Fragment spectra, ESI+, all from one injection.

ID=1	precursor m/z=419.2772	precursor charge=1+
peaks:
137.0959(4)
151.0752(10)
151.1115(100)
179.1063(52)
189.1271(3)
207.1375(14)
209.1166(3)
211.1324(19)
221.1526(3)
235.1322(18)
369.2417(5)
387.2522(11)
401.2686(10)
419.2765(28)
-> Ion formula C25H39O5+; adduct and structure open. (p = 0.99). Observed at 1200 s.
Peaks: 151.0752: C9H11O2+; 151.1115: C10H15O+; 179.1063: C11H15O2+; 207.1375: C13H19O2+; 211.1324: C12H19O3+; 235.1322: C14H19O3+; 369.2417: C24H33O3+ loss of CH6O2; 387.2522: C24H35O4+ loss of CH4O; 401.2686: C25H37O4+ loss of H2O; 419.2765: precursor

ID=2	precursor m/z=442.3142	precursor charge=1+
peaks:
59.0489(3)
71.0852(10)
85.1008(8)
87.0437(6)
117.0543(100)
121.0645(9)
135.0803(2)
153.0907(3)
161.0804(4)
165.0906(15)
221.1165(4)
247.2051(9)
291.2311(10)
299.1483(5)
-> Ion formula C24H44NO6+; adduct and structure open. Likely class: Phenol ethers. (p = 1.00). Observed at 1207 s.
Peaks: 71.0852: C5H11+; 85.1008: C6H13+; 87.0437: C4H7O2+; 117.0543: C5H9O3+; 121.0645: C8H9O+; 165.0906: C10H13O2+; 221.1165: C13H17O3+; 247.2051: C17H27O+; 291.2311: C19H31O2+; 299.1483: C15H23O6+

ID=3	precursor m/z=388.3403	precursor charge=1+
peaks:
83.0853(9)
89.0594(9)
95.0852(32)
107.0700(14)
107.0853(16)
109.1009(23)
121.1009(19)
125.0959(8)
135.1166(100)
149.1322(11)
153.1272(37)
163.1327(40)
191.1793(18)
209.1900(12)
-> Ion formula C22H46NO4+; adduct and structure open. (p = 0.99). Observed at 1208 s.
Peaks: 83.0853: C6H11+; 95.0852: C7H11+; 107.0700: C4H11O3+; 107.0853: C8H11+; 109.1009: C8H13+; 121.1009: C9H13+; 125.0959: C8H13O+; 135.1166: C10H15+; 149.1322: C11H17+; 153.1272: C10H17O+; 163.1327: C8H19O3+; 191.1793: C14H23+; 209.1900: C14H25O+

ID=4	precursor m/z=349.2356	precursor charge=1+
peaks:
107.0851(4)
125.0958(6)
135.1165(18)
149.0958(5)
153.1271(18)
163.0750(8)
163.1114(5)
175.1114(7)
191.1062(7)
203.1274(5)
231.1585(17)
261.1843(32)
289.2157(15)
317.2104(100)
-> Likely formula C21H32O4 ([M+H]+, ion C21H33O4+). (p = 0.89). Observed at 1210 s.
Peaks: 107.0851: C8H11+; 125.0958: C8H13O+; 135.1165: C10H15+; 149.0958: C10H13O+; 153.1271: C10H17O+; 163.0750: C10H11O2+; 163.1114: C11H15O+; 175.1114: C12H15O+; 191.1062: C12H15O2+; 203.1274: C10H19O4+; 231.1585: C12H23O4+; 261.1843: C17H25O2+ loss of C4H8O2; 289.2157: C19H29O2+ loss of C2H4O2; 317.2104: C20H29O3+ loss of CH4O

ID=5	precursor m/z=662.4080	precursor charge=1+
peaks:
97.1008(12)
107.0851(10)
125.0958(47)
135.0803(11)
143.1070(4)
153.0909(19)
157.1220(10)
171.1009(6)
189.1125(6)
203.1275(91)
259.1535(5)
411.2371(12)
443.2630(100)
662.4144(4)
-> Likely formula C33H56O12 ([M+NH4]+, ion C33H60NO12+). (p = 0.98). Observed at 1211 s.
Candidates for C33H56O12 [M+NH4]+, with the chance of each: COC(=O)CCCCCCCC(=O)OCC(COC(=O)CCCCCCCC(=O)OC)OC(=O)CCCCCCCC(=O)OC (in silico): 0.17; something else: 0.83
Peaks: 97.1008: C7H13+; 107.0851: C8H11+; 125.0958: C8H13O+; 135.0803: C9H11O+; 153.0909: C9H13O2+; 157.1220: C9H17O2+; 171.1009: C9H15O3+; 189.1125: C9H17O4+; 203.1275: C10H19O4+; 259.1535: C13H23O5+; 411.2371: C22H35O7+; 443.2630: C23H39O8+; 662.4144: precursor

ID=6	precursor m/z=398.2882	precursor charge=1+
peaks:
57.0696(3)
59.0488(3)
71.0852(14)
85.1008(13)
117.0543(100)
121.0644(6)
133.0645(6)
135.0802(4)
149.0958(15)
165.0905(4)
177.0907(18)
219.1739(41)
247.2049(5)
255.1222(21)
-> Ion formula C22H40NO5+; adduct and structure open. (p = 1.00). Observed at 1212 s.
Peaks: 71.0852: C5H11+; 85.1008: C6H13+; 117.0543: C5H9O3+; 121.0644: C8H9O+; 133.0645: C9H9O+; 149.0958: C10H13O+; 165.0905: C10H13O2+; 177.0907: C11H13O2+; 219.1739: C15H23O+; 247.2049: C17H27O+; 255.1222: C13H19O5+

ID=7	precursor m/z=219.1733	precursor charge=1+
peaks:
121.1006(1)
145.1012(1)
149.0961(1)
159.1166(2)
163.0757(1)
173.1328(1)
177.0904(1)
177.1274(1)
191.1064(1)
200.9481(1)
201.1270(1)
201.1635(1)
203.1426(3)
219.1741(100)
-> Ion formula C15H23O+; adduct and structure open. (p = 1.00) May be an in-source fragment of scan 6. Observed at 1213 s.
Peaks: 121.1006: C9H13+ loss of C6H10O; 145.1012: C11H13+ loss of C4H10O; 149.0961: C10H13O+ loss of C5H10; 159.1166: C12H15+ loss of C3H8O; 173.1328: C13H17+ loss of C2H6O; 177.1274: C12H17O+ loss of C3H6; 201.1635: C15H21+ loss of H2O; 203.1426: C14H19O+ loss of CH4; 219.1741: precursor

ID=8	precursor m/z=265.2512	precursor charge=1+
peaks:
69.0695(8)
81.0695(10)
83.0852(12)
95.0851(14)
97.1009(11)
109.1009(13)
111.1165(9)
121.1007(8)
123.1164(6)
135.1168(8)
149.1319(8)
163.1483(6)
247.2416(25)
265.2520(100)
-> Ion formula C18H33O+; adduct and structure open. (p = 1.00). Observed at 1223 s.
Peaks: 69.0695: C5H9+; 81.0695: C6H9+; 83.0852: C6H11+; 95.0851: C7H11+; 97.1009: C7H13+; 109.1009: C8H13+; 111.1165: C8H15+; 121.1007: C9H13+; 123.1164: C9H15+; 135.1168: C10H15+; 149.1319: C11H17+; 163.1483: C12H19+; 247.2416: C18H31+ loss of H2O; 265.2520: precursor

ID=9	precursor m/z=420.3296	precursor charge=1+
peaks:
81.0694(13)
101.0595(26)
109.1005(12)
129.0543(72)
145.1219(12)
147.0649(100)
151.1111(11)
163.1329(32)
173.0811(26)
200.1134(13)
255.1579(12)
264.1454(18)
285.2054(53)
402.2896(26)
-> Likely formula C22H42O6 ([M+NH4]+, ion C22H46NO6+). (p = 0.94). Observed at 1226 s.
Peaks: 81.0694: C6H9+; 101.0595: C5H9O2+; 109.1005: C8H13+; 129.0543: C6H9O3+; 145.1219: C8H17O2+; 147.0649: C6H11O4+; 151.1111: C10H15O+; 163.1329: C8H19O3+; 173.0811: C8H13O4+

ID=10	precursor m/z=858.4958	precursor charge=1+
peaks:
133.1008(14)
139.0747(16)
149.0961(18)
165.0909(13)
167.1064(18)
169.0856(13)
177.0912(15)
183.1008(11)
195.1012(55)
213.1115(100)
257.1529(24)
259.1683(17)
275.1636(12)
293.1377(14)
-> Ion formula C47H72NO13+; adduct and structure open. (p = 0.97). Observed at 1230 s.
Peaks: 133.1008: C10H13+; 139.0747: C8H11O2+; 149.0961: C10H13O+; 165.0909: C10H13O2+; 167.1064: C10H15O2+; 169.0856: C9H13O3+; 177.0912: C11H13O2+; 183.1008: C10H15O3+; 195.1012: C11H15O3+; 213.1115: C11H17O4+; 257.1529: C17H21O2+; 259.1683: C17H23O2+; 275.1636: C17H23O3+; 293.1377: C16H21O5+

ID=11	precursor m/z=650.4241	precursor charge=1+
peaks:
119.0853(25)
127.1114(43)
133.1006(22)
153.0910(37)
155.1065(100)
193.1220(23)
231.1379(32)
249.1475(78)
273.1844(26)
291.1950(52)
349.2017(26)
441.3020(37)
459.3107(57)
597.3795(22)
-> Ion formula C36H60NO9+; adduct and structure open. (p = 0.96). Observed at 1230 s.
Peaks: 119.0853: C9H11+; 127.1114: C8H15O+; 133.1006: C10H13+; 153.0910: C9H13O2+; 155.1065: C9H15O2+; 193.1220: C12H17O2+; 231.1379: C15H19O2+; 249.1475: C15H21O3+; 273.1844: C18H25O2+; 291.1950: C18H27O3+; 349.2017: C23H27NO2+•; 459.3107: C28H43O5+

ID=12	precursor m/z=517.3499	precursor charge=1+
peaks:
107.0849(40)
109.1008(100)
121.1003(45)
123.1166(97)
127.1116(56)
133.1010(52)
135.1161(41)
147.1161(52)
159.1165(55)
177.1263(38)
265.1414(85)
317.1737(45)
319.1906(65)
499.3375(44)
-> Ion formula C31H49O6+; adduct and structure open. (p = 1.00). Observed at 1233 s.
Peaks: 107.0849: C8H11+; 109.1008: C8H13+; 121.1003: C9H13+; 123.1166: C9H15+; 127.1116: C8H15O+; 133.1010: C10H13+; 135.1161: C10H15+; 147.1161: C11H15+; 159.1165: C12H15+; 177.1263: C12H17O+; 317.1737: C19H25O4+; 319.1906: C19H27O4+

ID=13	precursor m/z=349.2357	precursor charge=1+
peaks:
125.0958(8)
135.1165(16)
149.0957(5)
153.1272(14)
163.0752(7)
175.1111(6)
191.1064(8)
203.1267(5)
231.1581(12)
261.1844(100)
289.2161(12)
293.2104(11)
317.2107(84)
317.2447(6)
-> Likely formula C21H32O4 ([M+H]+, ion C21H33O4+). (p = 0.89). Observed at 1236 s.
Peaks: 125.0958: C8H13O+; 135.1165: C10H15+; 149.0957: C10H13O+; 153.1272: C10H17O+; 163.0752: C10H11O2+; 175.1111: C12H15O+; 191.1064: C12H15O2+; 203.1267: C10H19O4+; 231.1581: C12H23O4+; 261.1844: C17H25O2+ loss of C4H8O2; 289.2161: C19H29O2+ loss of C2H4O2; 293.2104: C18H29O3+ loss of C3H4O; 317.2107: C20H29O3+ loss of CH4O

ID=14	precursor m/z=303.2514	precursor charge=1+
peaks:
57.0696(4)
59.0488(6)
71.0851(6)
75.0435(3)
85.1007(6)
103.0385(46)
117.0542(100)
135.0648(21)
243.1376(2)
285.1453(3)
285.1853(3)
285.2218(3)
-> Likely formula C17H34O4 ([M+H]+, ion C17H35O4+). (p = 0.96). Observed at 1238 s.
Peaks: 59.0488: C3H7O+; 71.0851: C5H11+; 85.1007: C6H13+; 103.0385: C4H7O3+; 117.0542: C5H9O3+; 135.0648: C5H11O4+

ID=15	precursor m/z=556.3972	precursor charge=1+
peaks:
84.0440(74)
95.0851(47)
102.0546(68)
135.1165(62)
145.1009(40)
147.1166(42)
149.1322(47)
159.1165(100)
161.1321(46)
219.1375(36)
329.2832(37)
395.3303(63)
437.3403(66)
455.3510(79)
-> Ion formula C34H54NO5+; adduct and structure open. (p = 0.99). Observed at 1248 s.
Peaks: 84.0440: C4H6NO+; 95.0851: C7H11+; 102.0546: C4H8NO2+; 135.1165: C10H15+; 145.1009: C11H13+; 147.1166: C11H15+; 149.1322: C11H17+; 159.1165: C12H15+; 161.1321: C12H17+; 219.1375: C14H19O2+; 329.2832: C23H37O+; 395.3303: C28H43O+; 437.3403: C30H45O2+; 455.3510: C30H47O3+

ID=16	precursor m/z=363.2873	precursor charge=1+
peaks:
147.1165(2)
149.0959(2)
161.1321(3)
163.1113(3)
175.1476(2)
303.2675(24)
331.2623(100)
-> Ion formula C23H39O3+; adduct and structure open. (p = 1.00). Observed at 1256 s.
Peaks: 303.2675: C21H35O+ loss of C2H4O2; 331.2623: C22H35O2+ loss of CH4O

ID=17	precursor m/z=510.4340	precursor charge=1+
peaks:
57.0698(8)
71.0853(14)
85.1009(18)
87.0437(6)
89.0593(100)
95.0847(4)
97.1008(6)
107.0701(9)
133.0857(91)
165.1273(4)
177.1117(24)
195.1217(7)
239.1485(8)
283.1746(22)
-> Likely formula C27H56O7 ([M+NH4]+, ion C27H60NO7+). Likely class: Organooxygen compounds. (p = 0.94). Observed at 1261 s.
Candidates for C27H56O7 [M+NH4]+, with the chance of each: CCCCCCCCCCCCCCCOCCOCCOCCOCCOCCOCCO: 0.50; something else: 0.50
Peaks: 57.0698: C4H9+; 71.0853: C5H11+; 85.1009: C6H13+; 87.0437: C4H7O2+; 95.0847: C7H11+; 97.1008: C7H13+; 107.0701: C4H11O3+; 165.1273: C11H17O+; 195.1217: C8H19O5+; 239.1485: C10H23O6+; 283.1746: C12H27O7+

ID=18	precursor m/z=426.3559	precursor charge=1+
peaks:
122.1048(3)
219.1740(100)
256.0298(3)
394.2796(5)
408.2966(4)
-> Ion formula C25H48NO4+; adduct and structure open. (p = 0.93). Observed at 1264 s.
Peaks: 219.1740: C15H23O+

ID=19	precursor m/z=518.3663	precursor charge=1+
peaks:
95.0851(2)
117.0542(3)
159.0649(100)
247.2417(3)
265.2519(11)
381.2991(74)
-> Ion formula C27H52NO8+; adduct and structure open. (p = 1.00). Observed at 1269 s.
Peaks: 159.0649: C7H11O4+; 265.2519: C18H33O+; 381.2991: C23H41O4+

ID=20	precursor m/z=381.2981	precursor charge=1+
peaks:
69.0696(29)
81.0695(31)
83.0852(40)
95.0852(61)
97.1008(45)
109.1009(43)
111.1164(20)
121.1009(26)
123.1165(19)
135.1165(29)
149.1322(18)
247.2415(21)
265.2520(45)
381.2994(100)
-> Ion formula C23H41O4+; adduct and structure open. Likely class: Glycerolipids. (p = 1.00). Observed at 1270 s.
Peaks: 69.0696: C5H9+; 81.0695: C6H9+; 83.0852: C6H11+; 95.0852: C7H11+; 97.1008: C7H13+; 109.1009: C8H13+; 111.1164: C8H15+; 121.1009: C9H13+; 123.1165: C9H15+; 135.1165: C10H15+; 149.1322: C11H17+; 247.2415: C18H31+; 265.2520: C18H33O+; 381.2994: precursor

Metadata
Source given for the study: environmental samples
Mass spectrometer: LTQ Orbitrap Elite
Sample: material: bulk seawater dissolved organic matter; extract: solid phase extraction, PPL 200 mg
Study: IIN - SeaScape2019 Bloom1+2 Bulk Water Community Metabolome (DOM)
